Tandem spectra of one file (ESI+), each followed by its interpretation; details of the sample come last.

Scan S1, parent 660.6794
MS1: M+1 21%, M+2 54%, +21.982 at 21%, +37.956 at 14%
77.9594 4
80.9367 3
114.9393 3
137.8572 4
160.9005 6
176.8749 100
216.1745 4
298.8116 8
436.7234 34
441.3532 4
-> Unassigned. tR 17.7 min. CE 35.

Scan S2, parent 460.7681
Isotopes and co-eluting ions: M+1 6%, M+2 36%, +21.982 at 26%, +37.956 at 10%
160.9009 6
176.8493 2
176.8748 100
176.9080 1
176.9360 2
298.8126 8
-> No annotation. tR 16.9 min. CE 35.

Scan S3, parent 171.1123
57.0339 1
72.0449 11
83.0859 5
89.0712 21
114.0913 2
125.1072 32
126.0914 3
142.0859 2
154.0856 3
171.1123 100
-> Ion formula C8H15N2O2+; adduct and structure open. tR 18.0 min. CE 35.
Peak assignments: 171.1123 = precursor | 154.0856 = C8H12NO2+ (loss of NH3) | 142.0859 = C7H12NO2+ (loss of CH3N) | 126.0914 = C7H12NO+ (loss of CH3NO) | 125.1072 = C7H13N2+ (loss of CH2O2) | 114.0913 = C6H12NO+ (loss of C2H3NO) | 89.0712 = C3H9N2O+ (loss of C5H6O) | 83.0859 = C6H11+ (loss of C2H4N2O2) | 72.0449 = C3H6NO+ (loss of C5H9NO)
Ranked candidates for C8H14N2O2 [M+H]+: 0.10 1,5-diazecane-2,6-dione, O=C1CCCCNC(=O)CCN1 | 0.90 not listed

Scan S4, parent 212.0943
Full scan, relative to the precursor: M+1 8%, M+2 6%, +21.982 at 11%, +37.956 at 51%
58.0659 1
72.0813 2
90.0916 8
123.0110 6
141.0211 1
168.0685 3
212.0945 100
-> Ion formula C7H18NO4S+; adduct and structure open. Class: Organic sulfonic acids and derivatives. tR 16.8 min. CE 35.
Peak assignments: 212.0945 = precursor | 168.0685 = C5H14NO3S+ (loss of C2H4O) | 141.0211 = C3H9O4S+ (loss of C4H9N) | 123.0110 = C3H7O3S+ (loss of C4H11NO) | 90.0916 = C4H12NO+ (loss of C3H6O3S) | 72.0813 = C4H10N+ (loss of C3H8O4S) | 58.0659 = C3H8N+ (loss of C4H10O4S)

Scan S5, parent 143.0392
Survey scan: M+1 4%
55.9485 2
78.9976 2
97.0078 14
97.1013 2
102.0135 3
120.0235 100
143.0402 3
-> Unassigned. tR 15.7 min. CE 35.

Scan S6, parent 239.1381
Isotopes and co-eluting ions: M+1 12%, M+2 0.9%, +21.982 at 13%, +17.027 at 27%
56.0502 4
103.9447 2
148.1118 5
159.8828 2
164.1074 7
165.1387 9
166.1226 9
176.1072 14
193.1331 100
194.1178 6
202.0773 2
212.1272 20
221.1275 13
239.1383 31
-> Ion formula C12H19N2O3+; adduct and structure open. Class: Carboxylic acids and derivatives. tR 16.1 min. CE 35.
Peak assignments: 239.1383 = precursor | 221.1275 = C12H17N2O2+ (loss of H2O) | 212.1272 = C11H18NO3+ (loss of HCN) | 194.1178 = C11H16NO2+ (loss of CH3NO) | 193.1331 = C11H17N2O+ (loss of CH2O2) | 176.1072 = C11H14NO+ (loss of CH5NO2) | 166.1226 = C10H16NO+ (loss of C2H3NO2) | 165.1387 = C10H17N2+ (loss of C2H2O3) | 164.1074 = C10H14NO+ (loss of C2H5NO2) | 148.1118 = C10H14N+ (loss of C2H5NO3)
Ranked candidates for C12H18N2O3 [M+H]+: 0.04 O=C(O)C1C2CNCC(C2)C2CCCC(=O)N21 | 0.04 2-amino-6-(2-formyl-5-methylpyrrol-1-yl)hexanoic acid, Cc1ccc(C=O)n1CCCCC(N)C(=O)O (in silico) | 0.03 O=C(O)C1CC2(CN1)CC1(CCCC1)NC2=O | 0.89 not listed

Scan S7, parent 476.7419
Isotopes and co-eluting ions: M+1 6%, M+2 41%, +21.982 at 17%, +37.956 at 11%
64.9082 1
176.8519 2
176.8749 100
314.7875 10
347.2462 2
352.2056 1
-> Unknown. tR 17.8 min. CE 35.

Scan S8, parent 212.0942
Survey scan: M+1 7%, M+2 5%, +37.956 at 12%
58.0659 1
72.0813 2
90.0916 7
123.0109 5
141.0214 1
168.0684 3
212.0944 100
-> Ion formula C7H18NO4S+; adduct and structure open. Class: Organic sulfonic acids and derivatives. tR 18.3 min. CE 35.
Peak assignments: 212.0944 = precursor | 168.0684 = C5H14NO3S+ (loss of C2H4O) | 141.0214 = C3H9O4S+ (loss of C4H9N) | 123.0109 = C3H7O3S+ (loss of C4H11NO) | 90.0916 = C4H12NO+ (loss of C3H6O3S) | 72.0813 = C4H10N+ (loss of C3H8O4S) | 58.0659 = C3H8N+ (loss of C4H10O4S)

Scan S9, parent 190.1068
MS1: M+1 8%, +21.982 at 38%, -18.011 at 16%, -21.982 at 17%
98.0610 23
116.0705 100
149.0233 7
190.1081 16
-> Ion formula C8H16NO4+; adduct and structure open. Class: Carboxylic acids and derivatives. tR 18.4 min. CE 35.
Peak assignments: 190.1081 = precursor | 116.0705 = C5H10NO2+ (loss of C3H6O2)

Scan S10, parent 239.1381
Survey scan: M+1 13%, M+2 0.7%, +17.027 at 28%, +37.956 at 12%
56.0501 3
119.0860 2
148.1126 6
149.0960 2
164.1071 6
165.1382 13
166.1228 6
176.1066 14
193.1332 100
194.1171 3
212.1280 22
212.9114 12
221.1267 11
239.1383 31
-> Ion formula C12H19N2O3+; adduct and structure open. tR 18.5 min. CE 35.
Peak assignments: 239.1383 = precursor | 212.1280 = C11H18NO3+ (loss of HCN) | 193.1332 = C11H17N2O+ (loss of CH2O2) | 176.1066 = C11H14NO+ (loss of CH5NO2) | 166.1228 = C10H16NO+ (loss of C2H3NO2) | 165.1382 = C10H17N2+ (loss of C2H2O3) | 164.1071 = C10H14NO+ (loss of C2H5NO2) | 148.1126 = C10H14N+ (loss of C2H5NO3)

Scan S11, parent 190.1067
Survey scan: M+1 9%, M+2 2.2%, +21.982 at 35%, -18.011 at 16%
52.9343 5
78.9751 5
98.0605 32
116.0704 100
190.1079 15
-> Ion formula C8H16NO4+; adduct and structure open. tR 15.8 min. CE 35.
Peak assignments: 190.1079 = precursor | 116.0704 = C5H10NO2+ (loss of C3H6O2) | 98.0605 = C5H8NO+ (loss of C3H8O3)

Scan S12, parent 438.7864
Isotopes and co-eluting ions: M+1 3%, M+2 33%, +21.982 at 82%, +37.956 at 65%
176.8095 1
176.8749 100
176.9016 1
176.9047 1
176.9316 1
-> Unassigned. tR 17.5 min. CE 35.

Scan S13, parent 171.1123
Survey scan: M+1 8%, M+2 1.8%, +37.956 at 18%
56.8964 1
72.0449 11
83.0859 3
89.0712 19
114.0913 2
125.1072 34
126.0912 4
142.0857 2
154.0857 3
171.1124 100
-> Ion formula C8H15N2O2+; adduct and structure open. tR 18.4 min. CE 35.
Peak assignments: 171.1124 = precursor | 154.0857 = C8H12NO2+ (loss of NH3) | 142.0857 = C7H12NO2+ (loss of CH3N) | 126.0912 = C7H12NO+ (loss of CH3NO) | 125.1072 = C7H13N2+ (loss of CH2O2) | 114.0913 = C6H12NO+ (loss of C2H3NO) | 89.0712 = C3H9N2O+ (loss of C5H6O) | 83.0859 = C6H11+ (loss of C2H4N2O2) | 72.0449 = C3H6NO+ (loss of C5H9NO)
Ranked candidates for C8H14N2O2 [M+H]+: 0.10 1,5-diazecane-2,6-dione, O=C1CCCCNC(=O)CCN1 | 0.90 not listed

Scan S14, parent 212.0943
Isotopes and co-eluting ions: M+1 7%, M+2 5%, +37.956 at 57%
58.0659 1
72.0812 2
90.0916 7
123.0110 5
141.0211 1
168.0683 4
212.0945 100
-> Ion formula C7H18NO4S+; adduct and structure open. Class: Organic sulfonic acids and derivatives. tR 17.6 min. CE 35.
Peak assignments: 212.0945 = precursor | 168.0683 = C5H14NO3S+ (loss of C2H4O) | 141.0211 = C3H9O4S+ (loss of C4H9N) | 123.0110 = C3H7O3S+ (loss of C4H11NO) | 90.0916 = C4H12NO+ (loss of C3H6O3S) | 72.0812 = C4H10N+ (loss of C3H8O4S) | 58.0659 = C3H8N+ (loss of C4H10O4S)

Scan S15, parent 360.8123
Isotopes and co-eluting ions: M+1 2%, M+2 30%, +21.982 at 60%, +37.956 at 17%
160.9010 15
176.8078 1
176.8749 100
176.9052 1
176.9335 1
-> Unknown. tR 17.2 min. CE 35.

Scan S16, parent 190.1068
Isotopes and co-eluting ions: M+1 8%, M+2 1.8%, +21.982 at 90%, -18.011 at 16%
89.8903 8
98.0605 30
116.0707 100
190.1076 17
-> Ion formula C8H16NO4+; adduct and structure open. tR 18.0 min. CE 35.
Peak assignments: 190.1076 = precursor | 116.0707 = C5H10NO2+ (loss of C3H6O2) | 98.0605 = C5H8NO+ (loss of C3H8O3)

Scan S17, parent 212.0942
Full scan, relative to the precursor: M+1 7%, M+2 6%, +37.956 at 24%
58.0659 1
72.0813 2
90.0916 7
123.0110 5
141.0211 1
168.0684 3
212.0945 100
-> Ion formula C7H18NO4S+; adduct and structure open. tR 18.0 min. CE 35.
Peak assignments: 212.0945 = precursor | 168.0684 = C5H14NO3S+ (loss of C2H4O) | 141.0211 = C3H9O4S+ (loss of C4H9N) | 123.0110 = C3H7O3S+ (loss of C4H11NO) | 90.0916 = C4H12NO+ (loss of C3H6O3S) | 72.0813 = C4H10N+ (loss of C3H8O4S) | 58.0659 = C3H8N+ (loss of C4H10O4S)

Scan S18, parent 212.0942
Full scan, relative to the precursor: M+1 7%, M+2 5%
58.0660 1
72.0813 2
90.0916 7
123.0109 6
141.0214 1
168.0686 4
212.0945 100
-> Ion formula C7H18NO4S+; adduct and structure open. Class: Organic sulfonic acids and derivatives. tR 16.0 min. CE 35.
Peak assignments: 212.0945 = precursor | 168.0686 = C5H14NO3S+ (loss of C2H4O) | 141.0214 = C3H9O4S+ (loss of C4H9N) | 123.0109 = C3H7O3S+ (loss of C4H11NO) | 90.0916 = C4H12NO+ (loss of C3H6O3S) | 72.0813 = C4H10N+ (loss of C3H8O4S) | 58.0660 = C3H8N+ (loss of C4H10O4S)

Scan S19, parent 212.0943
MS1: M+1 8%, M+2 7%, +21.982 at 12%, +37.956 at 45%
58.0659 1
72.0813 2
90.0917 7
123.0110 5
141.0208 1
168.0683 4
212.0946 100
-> Ion formula C7H18NO4S+; adduct and structure open. Class: Organic sulfonic acids and derivatives. tR 17.2 min. CE 35.
Peak assignments: 212.0946 = precursor | 168.0683 = C5H14NO3S+ (loss of C2H4O) | 141.0208 = C3H9O4S+ (loss of C4H9N) | 123.0110 = C3H7O3S+ (loss of C4H11NO) | 90.0917 = C4H12NO+ (loss of C3H6O3S) | 72.0813 = C4H10N+ (loss of C3H8O4S) | 58.0659 = C3H8N+ (loss of C4H10O4S)

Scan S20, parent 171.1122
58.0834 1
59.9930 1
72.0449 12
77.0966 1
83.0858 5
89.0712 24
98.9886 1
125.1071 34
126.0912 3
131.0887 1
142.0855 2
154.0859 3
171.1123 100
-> Ion formula C8H15N2O2+; adduct and structure open. tR 17.6 min. CE 35.
Peak assignments: 171.1123 = precursor | 154.0859 = C8H12NO2+ (loss of NH3) | 142.0855 = C7H12NO2+ (loss of CH3N) | 126.0912 = C7H12NO+ (loss of CH3NO) | 125.1071 = C7H13N2+ (loss of CH2O2) | 89.0712 = C3H9N2O+ (loss of C5H6O) | 83.0858 = C6H11+ (loss of C2H4N2O2) | 72.0449 = C3H6NO+ (loss of C5H9NO)
Ranked candidates for C8H14N2O2 [M+H]+: 0.10 1,5-diazecane-2,6-dione, O=C1CCCCNC(=O)CCN1 | 0.90 not listed

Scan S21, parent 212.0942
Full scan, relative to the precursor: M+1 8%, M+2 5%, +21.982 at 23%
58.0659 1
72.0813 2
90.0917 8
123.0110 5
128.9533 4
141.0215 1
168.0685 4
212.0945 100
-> Ion formula C7H18NO4S+; adduct and structure open. Class: Organic sulfonic acids and derivatives. tR 16.4 min. CE 35.
Peak assignments: 212.0945 = precursor | 168.0685 = C5H14NO3S+ (loss of C2H4O) | 141.0215 = C3H9O4S+ (loss of C4H9N) | 123.0110 = C3H7O3S+ (loss of C4H11NO) | 90.0917 = C4H12NO+ (loss of C3H6O3S) | 72.0813 = C4H10N+ (loss of C3H8O4S) | 58.0659 = C3H8N+ (loss of C4H10O4S)
Ranked candidates for C7H17NO4S [M+H]+: 0.30 C[N+](C)(CCO)CCCS(=O)(=O)[O-] | 0.70 not listed

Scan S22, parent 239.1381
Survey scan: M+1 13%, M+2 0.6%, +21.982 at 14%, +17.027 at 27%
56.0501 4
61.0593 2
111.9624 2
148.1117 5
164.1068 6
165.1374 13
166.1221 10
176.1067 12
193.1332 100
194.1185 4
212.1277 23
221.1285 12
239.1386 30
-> Ion formula C12H19N2O3+; adduct and structure open. Class: Carboxylic acids and derivatives. tR 15.7 min. CE 35.
Peak assignments: 239.1386 = precursor | 221.1285 = C12H17N2O2+ (loss of H2O) | 212.1277 = C11H18NO3+ (loss of HCN) | 193.1332 = C11H17N2O+ (loss of CH2O2) | 176.1067 = C11H14NO+ (loss of CH5NO2) | 166.1221 = C10H16NO+ (loss of C2H3NO2) | 165.1374 = C10H17N2+ (loss of C2H2O3) | 164.1068 = C10H14NO+ (loss of C2H5NO2) | 148.1117 = C10H14N+ (loss of C2H5NO3) | 56.0501 = C3H6N+ (loss of C9H13NO3)
Ranked candidates for C12H18N2O3 [M+H]+: 0.04 O=C(O)C1C2CNCC(C2)C2CCCC(=O)N21 | 0.04 2-amino-6-(2-formyl-5-methylpyrrol-1-yl)hexanoic acid, Cc1ccc(C=O)n1CCCCC(N)C(=O)O (in silico) | 0.03 O=C(O)C1CC2(CN1)CC1(CCCC1)NC2=O | 0.89 not listed

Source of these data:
Organism or sample type: Mus musculus
Mass spectrometer: Thermo Q Exactive Orbitrap
Genotype: Akita diabetic dam
Material: maternal serum
Treatment: 13C-glucose infusion of dam for 3 hours
Health: diabetic pregnancy (hyperglycemic)
Time: embryonic day 15
Run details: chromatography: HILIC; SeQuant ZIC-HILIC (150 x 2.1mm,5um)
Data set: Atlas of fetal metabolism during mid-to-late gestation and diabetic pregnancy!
